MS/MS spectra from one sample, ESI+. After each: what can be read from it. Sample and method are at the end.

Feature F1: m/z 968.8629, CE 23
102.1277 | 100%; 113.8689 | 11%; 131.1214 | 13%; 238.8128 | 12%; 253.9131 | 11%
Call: The ion is C62H114NO6+. Likely class: Glycerolipids. Eluted at 704 s.

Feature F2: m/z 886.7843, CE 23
187.1480 | 5% "C14H19+"; 202.0777 | 16% "C16H10+•"; 203.1796 | 16% "C15H23+"; 269.2261 | 14% "C20H29+"; 287.2379 | 11%; 313.2748 | 10%; 327.2908 | 9%; 563.5035 | 11% "C36H67O4+"; 565.5190 | 100% "C36H69O4+"; 577.5192 | 5% "C37H69O4+"; 585.4880 | 4% "C38H65O4+"; 589.5209 | 6%; 599.5040 | 30% "C39H67O4+"; 601.5163 | 5%; 613.5172 | 25% "C40H69O4+"; 886.7921 | 4% "C56H104NO6+ precursor"
Call: triacylglycerol; TG 53:4; C56H100O6; [M+NH4]+. Eluted at 728 s.

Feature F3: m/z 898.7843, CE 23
263.2364 | 4% "C18H31O+"; 597.4873 | 9% "C39H65O4+"; 599.5021 | 78% "C39H67O4+"; 600.5049 | 6%; 601.5175 | 100% "C39H69O4+"; 603.5332 | 24% "C39H71O4+"; 881.7565 | 7% "C57H101O6+"
Call: Lipid: TG 54:5 (C57H100O6, [M+NH4]+). Eluted at 712 s.

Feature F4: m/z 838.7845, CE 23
537.4872 | 5% "C34H65O4+"; 551.5029 | 73% "C35H67O4+"; 565.5183 | 100% "C36H69O4+"; 579.5340 | 7% "C37H71O4+"
Call: triacylglycerol; TG 49:0; C52H100O6; [M+NH4]+. Eluted at 738 s.

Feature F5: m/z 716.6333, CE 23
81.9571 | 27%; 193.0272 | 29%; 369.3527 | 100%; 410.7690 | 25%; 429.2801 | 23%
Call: Lipid: CE 22:5 (C49H78O2, [M+NH4]+). Eluted at 714 s.

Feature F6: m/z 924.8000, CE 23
293.2267 | 5% "C22H29+"; 311.2368 | 7% "C22H31O+"; 327.2895 | 4% "C20H39O3+"; 579.5341 | 100% "C37H71O4+"; 623.5030 | 8% "C41H67O4+"; 637.5179 | 36% "C42H69O4+"; 651.5330 | 8% "C43H71O4+"; 856.7423 | 11%
Call: Lipid: TG 56:6 (C59H102O6, [M+NH4]+). Sum composition; the individual chains are not resolved. Eluted at 733 s.

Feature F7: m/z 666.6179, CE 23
77.0847 | 56%; 85.8867 | 55%; 111.8589 | 62%; 202.0895 | 100%; 238.1131 | 56%; 264.7470 | 62%; 329.0002 | 61%; 356.3150 | 75%; 369.3522 | 71% "C27H45+"; 386.3900 | 57% "C28H50+•"; 387.6982 | 56%; 610.3983 | 96%; 627.7114 | 56%; 657.0734 | 55%
Call: CE 18:2, C45H76O2, [M+NH4]+; cholesteryl ester by its class-specific fragments. Eluted at 716 s.

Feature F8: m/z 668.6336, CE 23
228.9630 | 13%; 233.2261 | 6% "C17H29+"; 311.2943 | 6% "C20H39O2+"; 369.3517 | 100% "C27H45+"; 392.3080 | 8%; 413.9284 | 8%; 624.3270 | 7%; 639.6111 | 7%; 644.5886 | 28%; 649.9125 | 6%
Call: Lipid: CE 18:1 (C45H78O2, [M+NH4]+). The chain is known only by its carbons and double bonds. Eluted at 737 s.

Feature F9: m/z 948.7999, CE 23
265.2523 | 8% "C18H33O+"; 293.2267 | 5% "C22H29+"; 311.2369 | 7% "C22H31O+"; 339.2893 | 7% "C21H39O3+"; 603.5340 | 100% "C39H71O4+"; 625.5180 | 4% "C41H69O4+"; 649.5182 | 49% "C43H69O4+"; 880.7435 | 10%
Call: Level 3: TG 58:8 | C61H102O6 | [M+NH4]+. Eluted at 718 s.

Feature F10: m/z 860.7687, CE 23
325.2727 | 4% "C20H37O3+"; 561.4869 | 70% "C36H65O4+"; 563.5027 | 29% "C36H67O4+"; 573.4867 | 7% "C37H65O4+"; 575.5024 | 100% "C37H67O4+"; 587.5026 | 15% "C38H67O4+"; 589.5184 | 67% "C38H69O4+"; 601.5185 | 7% "C39H69O4+"
Call: triacylglycerol; TG 51:3; C54H98O6; [M+NH4]+. Only the total of carbons and double bonds is known. Eluted at 706 s.

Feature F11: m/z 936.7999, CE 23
202.0781 | 5%; 293.2266 | 5% "C22H29+"; 311.2369 | 7% "C22H31O+"; 327.2888 | 4% "C20H39O3+"; 591.5345 | 100% "C38H71O4+"; 637.5184 | 21% "C42H69O4+"; 649.5191 | 27% "C43H69O4+"; 868.7433 | 6%
Call: Level 3: TG 57:7 | C60H102O6 | [M+NH4]+. Eluted at 726 s.

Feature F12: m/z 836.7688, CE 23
537.4872 | 50% "C34H65O4+"; 549.4872 | 84% "C35H65O4+"; 551.5027 | 28% "C35H67O4+"; 563.5025 | 100% "C36H67O4+"; 565.5184 | 42% "C36H69O4+"; 577.5185 | 28% "C37H69O4+"; 591.5341 | 34% "C38H71O4+"
Call: Lipid: TG 49:1 (C52H98O6, [M+NH4]+). Eluted at 718 s.

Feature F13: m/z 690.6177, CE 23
133.0861 | 100%; 155.9180 | 51%; 190.0905 | 44%; 279.7527 | 45%; 330.1341 | 50%; 369.3524 | 94% "C27H45+"; 451.7913 | 46%
Call: Fragments are those of a cholesteryl ester. Mass fits CE 20:4, C47H76O2, as [M+NH4]+. Eluted at 710 s.

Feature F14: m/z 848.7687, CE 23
313.2735 | 5% "C19H37O3+"; 549.4874 | 37% "C35H65O4+"; 551.5027 | 32% "C35H67O4+"; 561.4869 | 22% "C36H65O4+"; 563.5029 | 43% "C36H67O4+"; 565.5171 | 5% "C36H69O4+"; 575.5028 | 100% "C37H67O4+"; 577.5186 | 57% "C37H69O4+"; 603.5344 | 7% "C39H71O4+"; 848.7673 | 4% "C53H102NO6+ precursor"
Call: Lipid: TG 50:2 (C53H98O6, [M+NH4]+). Sum composition; the individual chains are not resolved. Eluted at 720 s.

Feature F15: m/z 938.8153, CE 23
102.1277 | 16%; 201.1639 | 9% "C15H21+"; 215.1796 | 5% "C16H23+"; 265.2530 | 5% "C18H33O+"; 295.2422 | 8% "C22H31+"; 313.2525 | 16% "C22H33O+"; 327.2884 | 8% "C20H39O3+"; 339.2897 | 6% "C21H39O3+"; 591.5341 | 100% "C38H71O4+"; 639.5340 | 69% "C42H71O4+"; 651.5338 | 70% "C43H71O4+"; 653.5502 | 5% "C43H73O4+"; 665.5510 | 4% "C44H73O4+"; 921.7886 | 6% "C60H105O6+"
Call: The ion is C60H108NO6+. Likely class: Glycerolipids. Eluted at 734 s.

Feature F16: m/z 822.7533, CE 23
521.4548 | 4% "C33H61O4+"; 523.4719 | 54% "C33H63O4+"; 535.4719 | 14% "C34H63O4+"; 537.4873 | 11% "C34H65O4+"; 549.4875 | 100% "C35H65O4+"; 550.4901 | 5%; 551.5031 | 32% "C35H67O4+"; 563.5033 | 8% "C36H67O4+"; 577.5188 | 61% "C37H69O4+"
Call: triacylglycerol; TG 48:1; C51H96O6; [M+NH4]+. Sum composition; the individual chains are not resolved. Eluted at 705 s.

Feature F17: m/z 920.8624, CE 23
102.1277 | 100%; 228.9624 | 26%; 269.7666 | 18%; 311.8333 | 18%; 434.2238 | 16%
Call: The ion is C58H114NO6+. Likely class: Glycerolipids. Eluted at 731 s.

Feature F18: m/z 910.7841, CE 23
293.2262 | 4% "C22H29+"; 311.2371 | 7% "C22H31O+"; 327.2904 | 4%; 565.5184 | 100% "C36H69O4+"; 623.5026 | 26% "C41H67O4+"; 637.5176 | 26% "C42H69O4+"; 842.7291 | 6%
Call: Level 3: TG 55:6 | C58H100O6 | [M+NH4]+. Eluted at 721 s.

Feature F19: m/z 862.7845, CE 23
563.5023 | 100% "C36H67O4+"; 575.5023 | 42% "C37H67O4+"; 577.5181 | 52% "C37H69O4+"; 589.5179 | 42% "C38H69O4+"; 591.5337 | 32% "C38H71O4+"; 603.5336 | 12% "C39H71O4+"
Call: [M+NH4]+ of TG 51:2, C54H100O6 (rule-based lipid annotation). Eluted at 722 s.

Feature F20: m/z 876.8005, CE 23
577.5179 | 100% "C37H69O4+"; 578.5214 | 5%; 603.5334 | 48% "C39H71O4+"
Call: [M+NH4]+ of TG 52:2, C55H102O6 (rule-based lipid annotation). Sum composition; the individual chains are not resolved. Eluted at 734 s.

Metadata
Source: Homo sapiens
Acquired on: Thermo Orbitrap Exploris 240
This injection: strain: HFF-hTERT fibroblasts; material: cultured fibroblast cells; time: 24 hours post infection; treatment: mock infection; chromatography: Reversed phase; Phenomenex Kinetex C18 (100 x 2.1mm,2.6um); sample source: Primary human fibroblast cells (HFF)
Dataset: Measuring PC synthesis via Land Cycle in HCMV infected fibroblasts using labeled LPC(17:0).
